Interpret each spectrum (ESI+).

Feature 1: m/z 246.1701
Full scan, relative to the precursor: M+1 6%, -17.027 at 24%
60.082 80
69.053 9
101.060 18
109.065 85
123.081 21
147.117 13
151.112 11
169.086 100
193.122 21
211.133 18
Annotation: Composition C12H24NO4+; not identified further. RT 654 s. Collision energy 30.
Fragment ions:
  211.133: C12H19O3+ (H2O + NH3 lost)
  193.122: C12H17O2+ (2 H2O + NH3 lost)
  169.086: C9H13O3+ (C3H11NO lost)
  151.112: C10H15O+ (C2H9NO3 lost)
  147.117: C11H15+ (CH9NO4 lost)
  123.081: C8H11O+
  109.065: C7H9O+
  101.060: C5H9O2+

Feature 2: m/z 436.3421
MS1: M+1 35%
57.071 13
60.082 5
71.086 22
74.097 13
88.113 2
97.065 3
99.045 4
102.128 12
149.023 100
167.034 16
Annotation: Ion C26H46NO4+, likely [M+NH4]+ of C26H42O4; structure open. RT 659 s. Collision energy 30.
Candidates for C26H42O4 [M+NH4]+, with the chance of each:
  Dinonyl phthalate, CCCCCCCCCOC(=O)c1ccccc1C(=O)OCCCCCCCCC: 11%
  Octyl decyl phthalate, CCCCCCCCCCOC(=O)c1ccccc1C(=O)OCCCCCCCC: 5%
  1-O-heptyl 2-O-undecyl benzene-1,2-dicarboxylate, CCCCCCCCCCCOC(=O)c1ccccc1C(=O)OCCCCCCC: 4%
  bis(2-ethylheptyl) benzene-1,2-dicarboxylate, CCCCCC(CC)COC(=O)c1ccccc1C(=O)OCC(CC)CCCCC: 3%
  none of these: 77%
Fragment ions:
  167.034: C8H7O4+
  149.023: C8H5O3+
  71.086: C5H11+
  57.071: C4H9+

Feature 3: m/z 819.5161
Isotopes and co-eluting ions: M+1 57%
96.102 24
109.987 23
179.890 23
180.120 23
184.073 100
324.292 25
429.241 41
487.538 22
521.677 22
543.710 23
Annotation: Unknown. RT 665 s. Collision energy 30.

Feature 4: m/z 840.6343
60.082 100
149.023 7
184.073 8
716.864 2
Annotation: Unassigned. RT 667 s. Collision energy 30.

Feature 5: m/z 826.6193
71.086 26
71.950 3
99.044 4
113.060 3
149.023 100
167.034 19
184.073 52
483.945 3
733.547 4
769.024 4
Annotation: Unknown. RT 670 s. Collision energy 30.

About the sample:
Organism: Homo sapiens
Mass spectrometer: Thermo Q Exactive Orbitrap
Preparation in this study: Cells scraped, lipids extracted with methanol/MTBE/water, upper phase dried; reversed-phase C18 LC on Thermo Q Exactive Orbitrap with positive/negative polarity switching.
This injection: strain: MiaPaCa-2; extract: methanol/MTBE/water lipid extraction (upper MTBE phase); material: pancreatic cancer cells; chromatography: Reversed phase; Cadenza CD-C18 HPLC column (3.0 μm) 2.0 mm i.d. x 150 mm length (Imtakt, CD025)
Title: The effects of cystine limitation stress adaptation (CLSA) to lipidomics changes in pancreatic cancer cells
